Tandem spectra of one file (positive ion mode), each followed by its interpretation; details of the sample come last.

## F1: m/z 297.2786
strong (>30%): 95.0861 [C7H11+] 297.2788 [C19H37O2+ (precursor)]
medium (5-30%): 81.0705 [C6H9+] 83.0862 [C6H11+] 85.0654 [C5H9O+] 93.0704 [C7H9+] 97.1017 [C7H13+] 99.0810 [C6H11O+] 107.0859 [C8H11+] 109.1015 [C8H13+] 111.1172 [C8H15+] 113.0965 [C7H13O+] 121.1014 [C9H13+] 123.1171 [C9H15+] 135.1170 [C10H15+] 137.1344 149.1327 [C11H17+] 256.2633 261.2579 [C19H33+]
weak (<5%): 85.1026 96.0904 127.1134 151.1502 163.1483 [C12H19+] 177.1658 186.2245 191.1824 257.2715
Annotation?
Ion C19H37O2+, likely [M+H]+ of C19H36O2; structure open. RT = 343 s

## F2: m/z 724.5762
strong (>30%): 262.2528 [C18H32N+] 597.4879
medium (5-30%): 79.0556 81.0713 91.0547 [C7H7+] 93.0704 [C7H9+] 95.0861 [C7H11+] 105.0702 [C8H9+] 107.0859 [C8H11+] 109.1014 [C8H13+] 119.0859 [C9H11+] 121.1013 [C9H13+] 135.1188 250.2528 [C17H32N+] 262.2271 263.2570 280.2651 [C18H34NO+] 544.5084 [C36H66NO2+] 545.5101 [C40H65+] 595.4704 596.4742 647.4236 659.5253
weak (<5%): 97.1026 133.1031 169.0287 300.2945 546.5326
What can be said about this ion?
Tentative: HexCer 18:2;O2/18:1 (C42H77NO8, [M+H]+). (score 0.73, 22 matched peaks). RT = 408 s

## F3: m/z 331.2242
strong (>30%): 91.0547 [C7H7+] 331.2242 [C19H32NaO3+ (precursor)]
medium (5-30%): 81.0712 83.0870 95.0861 [C7H11+] 107.0870 109.1028 240.2686
weak (<5%): 87.0452 [C4H7O2+] 92.0588 93.0712 97.1025 111.1182 113.0973 119.0870 121.1029 123.1179 [C9H15+] 135.0813 147.1185 151.1134 171.0155 241.2758 249.2249 260.0645 267.2346 285.2253 291.1994 291.2330 [C19H31O2+]
Which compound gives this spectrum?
The ion is C19H32NaO3+. This ion alone may not settle the call. RT = 328 s

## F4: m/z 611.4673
strong (>30%): 79.0548 [C6H7+] 81.0705 [C6H9+] 91.0547 [C7H7+] 93.0703 [C7H9+] 95.0860 [C7H11+] 105.0702 [C8H9+] 107.0859 [C8H11+] 109.1015 [C8H13+] 119.0857 [C9H11+] 121.1014 [C9H13+] 131.0856 [C10H11+] 133.1013 [C10H13+] 135.1169 [C10H15+] 145.1011 [C11H13+] 147.1168 [C11H15+] 159.1168 [C12H15+] 161.1324 [C12H17+] 171.1168 [C13H15+] 173.1324 [C13H17+] 259.2054 [C18H27O+] 333.2423 [C21H33O3+] 335.2577 [C21H35O3+] 611.4669 [C39H63O5+ (precursor)]
medium (5-30%): 149.1326 [C11H17+] 157.1012 [C12H13+] 175.1481 [C13H19+] 185.1325 [C14H17+] 241.1953 [C18H25+]
What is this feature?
The ion is C39H63O5+. RT = 348 s

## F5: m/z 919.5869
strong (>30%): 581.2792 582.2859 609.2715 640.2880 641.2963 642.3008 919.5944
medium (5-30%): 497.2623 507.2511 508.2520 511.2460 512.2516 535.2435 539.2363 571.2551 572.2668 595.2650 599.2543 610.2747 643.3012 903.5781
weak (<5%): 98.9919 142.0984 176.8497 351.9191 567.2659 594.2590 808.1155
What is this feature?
Unknown. RT = 388 s

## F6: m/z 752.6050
strong (>30%): 262.2528 [C18H32N+]
medium (5-30%): 250.2529 [C17H32N+] 263.2563 280.2681 572.5399 [C38H70NO2+] 573.5433 574.5545
weak (<5%): 79.0549 81.0705 83.0861 93.0704 94.0656 [C6H8N+] 95.0860 [C7H11+] 96.0814 107.0870 109.1026 119.0856 121.1014 133.1013 135.1170 233.2267 245.2262 328.3217 560.5394 575.5715 590.5515 591.5663 752.6031 [C44H82NO8+ (precursor)]
Best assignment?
Ion formula probably C44H82NO8+. RT = 447 s

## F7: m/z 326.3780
strong (>30%): 326.3780 [C22H48N+ (precursor)]
medium (5-30%): 186.2216 [C12H28N+]
weak (<5%): 81.0713 83.0861 [C6H11+] 85.1018 [C6H13+] 95.0860 97.1017 [C7H13+] 109.1017 121.1013 123.1172 187.2279 293.2472 308.2664
Best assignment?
[M]+ of C22H48N: Didecyl-dimethylammonium, CCCCCCCCCC[N+](C)(C)CCCCCCCCCC, or an isomer much like it. Likely class: Organonitrogen compounds. RT = 335 s.
Possible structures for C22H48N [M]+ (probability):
Didecyl-dimethylammonium, CCCCCCCCCC[N+](C)(C)CCCCCCCCCC, p=91%
none of these, p=9%

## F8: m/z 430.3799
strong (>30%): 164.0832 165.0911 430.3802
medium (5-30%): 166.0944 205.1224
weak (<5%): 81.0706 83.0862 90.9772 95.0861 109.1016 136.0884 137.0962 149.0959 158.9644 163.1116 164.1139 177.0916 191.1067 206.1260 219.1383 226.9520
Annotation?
Not annotated. RT = 435 s

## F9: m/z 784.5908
strong (>30%): 184.0733 [C9H12O4+•] 327.2888 [C20H39O3+]
medium (5-30%): 81.0704 [C6H9+] 83.0860 [C6H11+] 86.0970 [C5H12N+] 93.0704 [C7H9+] 95.0859 [C7H11+] 107.0860 [C8H11+] 109.1014 [C8H13+] 121.1014 [C9H13+] 123.1171 [C9H15+] 125.0013 135.1186 185.0771 261.2212 [C18H29O+] 313.2731 328.2935 335.2575 [C21H35O3+] 336.2606 337.2737 [C21H37O3+] 575.5013 587.5035 [C38H67O4+]
weak (<5%): 79.0554 85.1025 97.1026 149.1343 243.2108 [C18H27+] 588.5046
What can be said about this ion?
Formula only (level 4): ion C44H82NO10+; adduct uncertain. RT = 425 s

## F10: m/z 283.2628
strong (>30%): 81.0705 [C6H9+] 83.0861 [C6H11+] 85.1017 [C6H13+] 93.0703 [C7H9+] 95.0860 [C7H11+] 97.0653 [C6H9O+] 97.1016 [C7H13+] 107.0859 [C8H11+] 109.1015 [C8H13+] 111.1171 [C8H15+] 121.1014 [C9H13+] 123.1170 [C9H15+] 135.1168 [C10H15+] 139.1118 [C9H15O+] 149.1326 [C11H17+] 163.1480 247.2419 [C18H31+]
medium (5-30%): 79.0548 [C6H7+] 96.0904 111.0807 [C7H11O+] 125.0963 [C8H13O+] 137.1325 [C10H17+] 153.1274 [C10H17O+] 167.1455 177.1638 191.1795 248.2450 265.2568
Which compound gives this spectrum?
The ion is C18H35O2+. RT = 328 s

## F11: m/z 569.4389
strong (>30%): 109.1015 [C8H13+]
medium (5-30%): 81.0705 [C6H9+] 93.0711 [C7H9+] 95.0870 102.0929 105.0714 107.0871 110.1061 119.0858 [C9H11+] 121.1013 [C9H13+] 123.1171 [C9H15+] 127.1135 133.1015 [C10H13+] 145.1011 [C11H13+] 147.1186 157.1033 159.1189 197.1356 221.1570 311.2945 [C20H39O2+] 312.3030 368.3524 369.3558
weak (<5%): 135.1185 173.1346 177.1666 185.1350 209.1357
What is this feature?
Ion C40H57O2+, likely [M+H]+ of C40H56O2; structure open. Likely class: Prenol lipids. RT = 398 s.
Possible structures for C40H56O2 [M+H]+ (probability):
Zeaxanthin, CC(C=CC=C(C)C=CC1=C(C)CC(O)CC1(C)C)=CC=CC=C(C)C=CC=C(C)C=CC1=C(C)CC(O)CC1(C)C, p=30%
CC(C=CC=C(C)C=CC1=C(C)CCCC1(C)C)=CC=CC=C(C)C=CC=C(C)C1=CC2C(C)(C)CC(O)CC2(C)O1, p=5%
Cryptocapsin, CC(C=CC=C(C)C=CC(=O)C1(C)CC(O)CC1(C)C)=CC=CC=C(C)C=CC=C(C)C=CC1=C(C)CCCC1(C)C, p=4%
none of these, p=61%

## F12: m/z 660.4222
strong (>30%): 81.0705 [C6H9+] 95.0860 [C7H11+] 184.0734 [C5H15NO4P+] 519.4044 [C32H55O5+] 520.4075
medium (5-30%): 75.0447 [C3H7O2+] 79.0548 [C6H7+] 85.0654 [C5H9O+] 89.0602 91.0548 [C7H7+] 93.0704 [C7H9+] 105.0715 107.0859 [C8H11+] 109.1015 [C8H13+] 119.0872 121.1028 123.1170 [C9H15+] 133.1012 [C10H13+] 147.1167 [C11H15+] 163.1140 165.1275 [C11H17O+] 181.1220 [C11H17O2+] 208.1696 [C13H22NO+] 226.1799 [C13H24NO2+] 306.2789 [C20H36NO+] 380.1822 521.4121 642.4133 [C34H61NO8P+]
Identity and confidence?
The ion is C34H63NO9P+. Likely class: Glycerophospholipids. RT = 334 s

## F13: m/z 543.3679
strong (>30%): 81.0705 [C6H9+] 93.0704 [C7H9+] 95.0860 [C7H11+] 227.1274 [C12H19O4+] 543.3682 [C33H51O6+ (precursor)]
medium (5-30%): 79.0556 83.0861 [C6H11+] 91.0547 [C7H7+] 95.0496 [C6H7O+] 97.1017 [C7H13+] 105.0703 [C8H9+] 107.0860 [C8H11+] 109.1014 [C8H13+] 119.0858 [C9H11+] 121.1015 [C9H13+] 125.0962 [C8H13O+] 131.0873 133.1012 [C10H13+] 135.1168 [C10H15+] 145.1011 [C11H13+] 147.1168 [C11H15+] 159.1166 [C12H15+] 163.1117 [C11H15O+] 173.1324 [C13H17+] 193.1223 [C12H17O2+] 299.2365 [C21H31O+] 451.3200 [C30H43O3+] 525.3568 [C33H49O5+]
What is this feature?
The ion is C33H51O6+. RT = 329 s

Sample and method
Organism or sample type: Zea mays
Mass spectrometer: Q-Exactive
Method: Q-Exactive LC-MS/MS
Health: healthy
Title: 3D-Maize I
